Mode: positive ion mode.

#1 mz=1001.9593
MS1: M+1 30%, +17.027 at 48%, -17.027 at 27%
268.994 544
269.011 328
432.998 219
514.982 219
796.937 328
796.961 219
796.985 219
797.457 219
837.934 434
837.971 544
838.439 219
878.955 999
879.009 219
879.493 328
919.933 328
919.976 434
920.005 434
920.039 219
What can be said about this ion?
No annotation. Eluted at 5.5 min.

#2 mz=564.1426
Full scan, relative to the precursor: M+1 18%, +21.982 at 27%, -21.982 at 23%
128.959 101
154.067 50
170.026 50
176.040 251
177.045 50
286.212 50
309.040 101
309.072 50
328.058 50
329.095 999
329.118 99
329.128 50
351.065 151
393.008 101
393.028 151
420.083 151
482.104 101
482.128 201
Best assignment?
Unknown. Eluted at 5.6 min.

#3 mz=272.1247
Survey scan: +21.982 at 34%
60.081 250 C3H10N+
85.096 250
98.983 500 H4O4P+
100.112 999 C6H14N+
118.123 999 C6H16NO+
118.133 500
139.009 500
140.083 500
180.083 500
Annotation?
The ion is C9H23NO6P+. Likely class: Glycerophospholipids. Eluted at 5.9 min.

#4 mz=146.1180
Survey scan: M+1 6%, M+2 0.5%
41.039 48 C3H5+
43.018 916 C2H3O+
44.051 87 C2H6N+
45.033 861 C2H5O+
58.066 119 C3H8N+ dimethyliminium
60.081 457 C3H10N+ protonated trimethylamine
87.045 999 C4H7O2+ (C3H9N lost)
Best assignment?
C7H16NO2, seen as [M]+. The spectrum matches Deoxycarnitine, O=C(O)CCC[N+](C)(C)C (MSI level 2). Eluted at 6.1 min.

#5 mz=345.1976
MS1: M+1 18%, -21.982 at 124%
104.995 131
125.019 860
184.097 999 C9H14NO3+
192.005 65
Identity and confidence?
The ion is C14H30N2NaO6+. Another ion of the same compound would help confirm this. Eluted at 5.7 min.

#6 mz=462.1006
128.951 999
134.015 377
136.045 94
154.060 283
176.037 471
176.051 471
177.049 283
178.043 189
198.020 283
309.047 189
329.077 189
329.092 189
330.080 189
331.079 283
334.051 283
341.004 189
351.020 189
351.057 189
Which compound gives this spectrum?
No confident match or formula. Eluted at 5.6 min.

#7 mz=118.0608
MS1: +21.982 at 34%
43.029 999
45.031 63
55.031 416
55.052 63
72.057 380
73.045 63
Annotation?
Ion C3H8N3O2+, likely [M+H]+ of C3H7N3O2; structure open. Likely class: Carboxylic acids and derivatives. Eluted at 5.7 min.

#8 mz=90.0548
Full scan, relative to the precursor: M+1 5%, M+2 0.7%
44.051 999 C2H6N+ (CH2O2 lost)
Best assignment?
The ion is C3H8NO2+. May be an in-source fragment. Eluted at 5.6 min.

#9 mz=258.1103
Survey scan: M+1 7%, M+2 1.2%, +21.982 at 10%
60.082 71 C3H10N+
86.098 202 C5H12N+
104.110 999
125.000 284 C2H6O4P+
166.064 51 C5H13NO3P+ (C3H8O3 lost)
184.075 83 C5H15NO4P+ (C3H6O2 lost)
What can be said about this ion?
[M+H]+ of Glycero-3-phosphocholine (C8H20NO6P); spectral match. C[N+](C)(C)CCOP(=O)([O-])OCC(O)CO. Eluted at 6.2 min.

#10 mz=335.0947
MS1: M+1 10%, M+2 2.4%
113.027 8
155.028 11
173.038 8
203.052 154 C6H12NaO6+
245.066 22 C10H13O7+ (CH7NaO3 lost)
317.083 19 C11H18NaO9+ (H2O lost)
317.093 8
335.092 999 precursor
Best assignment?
Ion C11H20NaO10+, likely [M+Na]+ of C11H20O10; structure open. Eluted at 5.8 min.
Chance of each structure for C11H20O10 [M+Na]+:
  sambubiose, OCC1OC(O)C(OC2OCC(O)C(O)C2O)C(O)C1O: 0.05
  Vicianose, OC1COC(OCC2OC(O)C(O)C(O)C2O)C(O)C1O: 0.05
  Arabino-galactose, OCC1OC(O)C(O)C(OC2OCC(O)C(O)C2O)C1O: 0.04
  none of these: 0.86

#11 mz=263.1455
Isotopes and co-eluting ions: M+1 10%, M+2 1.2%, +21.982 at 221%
44.050 64 C2H6N+
90.054 380
132.076 999 C4H10N3O2+
Identity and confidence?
The ion is C8H19N6O4+. Likely class: Carboxylic acids and derivatives. Eluted at 5.6 min.

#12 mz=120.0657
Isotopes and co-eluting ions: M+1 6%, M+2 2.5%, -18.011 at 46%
56.049 999 C3H6N+ (CH2O2 + H2O lost)
57.034 173 C3H5O+ (CH5NO2 lost)
74.059 170 C3H8NO+ (CH2O2 lost)
Annotation?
Ion C4H10NO3+, likely [M+H]+ of C4H9NO3; structure open. Likely class: Carboxylic acids and derivatives. Eluted at 5.7 min.
Chance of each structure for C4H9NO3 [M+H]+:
  threonine, CC(O)C(N)C(=O)O: 0.49
  N-(1,1-dihydroxypropan-2-yl)formamide, CC(NC=O)C(O)O: 0.04
  N-(1,2-dihydroxypropyl)formamide, CC(O)C(O)NC=O: 0.03
  none of these: 0.44

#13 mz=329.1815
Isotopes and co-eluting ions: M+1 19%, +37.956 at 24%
70.065 999 C4H8N+
98.976 113
115.084 113
141.106 451
143.078 113
150.058 113
161.095 113
169.096 226 C8H13N2O2+
196.057 113
196.069 113
196.087 113 C12H10N3+
197.078 226
Which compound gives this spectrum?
Ion C14H25N4O5+, likely [M+H]+ of C14H24N4O5; structure open. Eluted at 6.0 min.
Chance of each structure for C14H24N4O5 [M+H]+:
  CC(N)C(=O)N1CCCC1C(=O)NC(C)C(=O)NC(C)C(=O)O: 0.09
  CC(NC(=O)C(C)NC(=O)C(C)NC(=O)C1CCCN1)C(=O)O: 0.06
  none of these: 0.85

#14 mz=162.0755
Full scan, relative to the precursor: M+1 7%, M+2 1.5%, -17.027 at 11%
41.038 64 C3H5+
56.049 319 C3H6N+
84.043 999 C4H6NO+ (C2H6O3 lost)
Which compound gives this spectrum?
Ion C6H12NO4+, likely [M+H]+ of C6H11NO4; structure open. Likely class: Carboxylic acids and derivatives. Eluted at 4.7 min.
Chance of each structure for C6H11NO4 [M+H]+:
  Glutamic acid gamma methyl ester, COC(=O)CCC(N)C(=O)O: 0.43
  methyl glutamate, COC(=O)C(N)CCC(=O)O: 0.06
  none of these: 0.51

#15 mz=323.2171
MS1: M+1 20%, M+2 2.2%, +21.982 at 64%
60.078 80
85.028 53 C4H5O2+
103.038 80 C4H7O3+
162.018 53
162.116 999
Identity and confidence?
The ion is C14H31N2O6+. Eluted at 5.7 min.
Chance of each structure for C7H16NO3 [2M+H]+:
  Carnitine, C[N+](C)(C)CC(O)CC(=O)O: 0.22
  none of these: 0.78

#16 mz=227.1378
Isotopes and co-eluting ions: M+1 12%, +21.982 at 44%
70.064 95 C4H8N+
72.079 95
74.023 95 C2H4NO2+
84.082 999 C5H10N+
115.093 190
116.071 95 C5H10NO2+
158.080 95 C7H12NO3+ (C4H7N lost)
Which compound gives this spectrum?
Ion C11H19N2O3+, likely [M+H]+ of C11H18N2O3; structure open. Likely class: Carboxylic acids and derivatives. Eluted at 6.0 min.

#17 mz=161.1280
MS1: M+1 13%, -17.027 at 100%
56.049 83 C3H6N+
84.079 999 C5H10N+ (C2H7NO2 lost)
Best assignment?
The ion is C7H17N2O2+. Likely class: Carboxylic acids and derivatives. Eluted at 4.7 min.

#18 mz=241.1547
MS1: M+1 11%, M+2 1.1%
58.066 203 C3H8N+
70.062 20
81.033 20 C5H5O+
84.081 148 C5H10N+
98.061 10 C5H8NO+
98.093 20
98.975 10
100.112 10 C6H14N+
116.063 10
126.060 20
126.091 15 C7H12NO+
128.107 77 C7H14NO+
144.095 20
158.086 10
168.095 20
196.097 105 C10H14NO3+ (C2H7N lost)
213.157 15
241.155 999 precursor
What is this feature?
The ion is C12H21N2O3+. Eluted at 6.0 min.
Chance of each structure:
  N,N-dimethyl-prolyl-proline, C[N+]1(C)CCCC1C(=O)N1CCCC1C(=O)O as [M]+: 0.30
  CN(C)CCC=CC(=O)N1CCCC1C(=O)O as [M+H]+ (in silico): 0.03
  none of these: 0.67

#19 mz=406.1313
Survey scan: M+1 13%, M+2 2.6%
203.050 11 C6H12NaO6+
226.069 16 C8H13NNaO5+
244.084 37
305.085 32
388.121 59 C14H23NNaO10+ (H2O lost)
406.134 999 precursor
What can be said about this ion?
Neutral formula C14H25NO11 ([M+Na]+); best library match Gal.beta.1-4GlcNAc, SMILES CC(=O)NC1C(O)OC(CO)C(OC2OC(CO)C(O)C(O)C2O)C1O. No standard was run, so an isomer is possible. Class: Organooxygen compounds. Eluted at 6.0 min.

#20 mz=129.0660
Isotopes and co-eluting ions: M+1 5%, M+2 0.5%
56.049 310 C3H6N+ (C2H3NO2 lost)
66.032 76 C4H4N+ (CH5NO2 lost)
83.059 999 C4H7N2+ (CH2O2 lost)
What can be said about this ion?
The ion is C5H9N2O2+. Likely class: Carboxylic acids and derivatives. Eluted at 5.8 min.
Chance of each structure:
  Glutamine, NC(=O)CCC(N)C(=O)O as [M+H-H2O]+: 0.30
  2-Amino-4-cyanobutanoic acid, N#CCCC(N)C(=O)O as [M+H]+: 0.17
  5-amino-3,4-dihydro-2H-pyrrole-2-carboxylic acid, NC1=NC(C(=O)O)CC1 as [M+H]+: 0.06
  none of these: 0.47

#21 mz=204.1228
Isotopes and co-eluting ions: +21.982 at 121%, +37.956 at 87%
60.081 87 C3H10N+ protonated trimethylamine
85.029 999 C4H5O2+ acylcarnitine marker
Best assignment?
Level 2: Acetylcarnitine | C9H17NO4 | [M+H]+ | CC(=O)OC(CC(=O)[O-])C[N+](C)(C)C Lipid shorthand: CAR 2:0. Eluted at 5.0 min.

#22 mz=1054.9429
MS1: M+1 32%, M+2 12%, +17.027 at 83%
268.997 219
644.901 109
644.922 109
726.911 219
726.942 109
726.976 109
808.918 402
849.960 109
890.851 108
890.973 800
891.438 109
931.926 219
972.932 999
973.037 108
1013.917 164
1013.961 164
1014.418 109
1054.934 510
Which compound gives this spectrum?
Unassigned. Eluted at 5.5 min.

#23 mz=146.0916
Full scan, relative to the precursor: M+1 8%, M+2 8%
41.036 115
43.020 345
44.010 115
45.032 345 C2H5O+
56.050 115 C3H6N+ (C2H6N2O2 lost)
58.061 115
60.057 230
68.047 115
69.031 345
72.079 230
84.078 115
86.061 999 C4H8NO+ (CH4N2O lost)
87.044 824 C4H7O2+ (CH5N3 lost)
111.050 115
112.114 115
What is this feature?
Putatively 4-guanidinobutanoic acid (C5H11N3O2, [M+H]+): NC(N)=NCCCC(=O)O. (Organic acids and derivatives > Carboxylic acids and derivatives). Eluted at 5.7 min.

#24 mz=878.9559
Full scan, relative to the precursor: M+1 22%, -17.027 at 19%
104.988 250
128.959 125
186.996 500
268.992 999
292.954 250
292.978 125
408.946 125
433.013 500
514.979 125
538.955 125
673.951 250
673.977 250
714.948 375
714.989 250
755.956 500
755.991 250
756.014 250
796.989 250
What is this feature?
Unassigned. Eluted at 5.5 min.

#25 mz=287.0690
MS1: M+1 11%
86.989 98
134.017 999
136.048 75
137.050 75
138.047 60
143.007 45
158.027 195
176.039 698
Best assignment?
Unknown. Eluted at 5.6 min.

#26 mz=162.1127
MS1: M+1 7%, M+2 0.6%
41.037 49 C3H5+
43.019 743 C2H3O+
44.051 94 C2H6N+
45.058 52
57.036 239
58.066 187 C3H8N+
59.072 127
60.081 835 C3H10N+
85.029 999 C4H5O2+ (C3H11NO lost)
102.091 584 C5H12NO+ (C2H4O2 lost)
103.041 611
162.109 151
What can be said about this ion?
The ion is C7H16NO3+. Likely class: Organonitrogen compounds. Eluted at 5.7 min.

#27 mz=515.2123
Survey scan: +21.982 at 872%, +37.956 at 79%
104.106 409 C5H14NO+
258.106 999
What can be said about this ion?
The ion is C16H41N2O12P2+. Eluted at 6.2 min.

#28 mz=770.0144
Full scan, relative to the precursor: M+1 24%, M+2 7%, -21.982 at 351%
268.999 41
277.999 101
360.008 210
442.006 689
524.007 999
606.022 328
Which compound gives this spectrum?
Not annotated. Eluted at 5.2 min.

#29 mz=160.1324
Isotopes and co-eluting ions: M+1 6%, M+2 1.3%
43.018 60 C2H3O+
44.052 75
55.056 999
58.068 60
59.052 179
60.081 737 C3H10N+ protonated trimethylamine
83.049 384 C5H7O+ (C3H11NO lost)
101.057 299
160.129 60
Best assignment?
C8H18NO2, seen as [M]+. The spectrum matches 5-Aminovaleric acid betaine, C[N+](C)(C)CCCCC(=O)O (MSI level 2). Eluted at 6.2 min.

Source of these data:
Sample origin: Homo sapiens
Mass spectrometer: ABI Sciex 6600 TripleTOF
Sample metadata: genotype: circLARP2 knockout; strain: PLC/PRF/5 (PLC) hepatocellular carcinoma cell line; material: Cultured cells; chromatography: HILIC; ACQUITY UPLC BEH Amide (100 x 2.1mm,1.7um)
Dataset: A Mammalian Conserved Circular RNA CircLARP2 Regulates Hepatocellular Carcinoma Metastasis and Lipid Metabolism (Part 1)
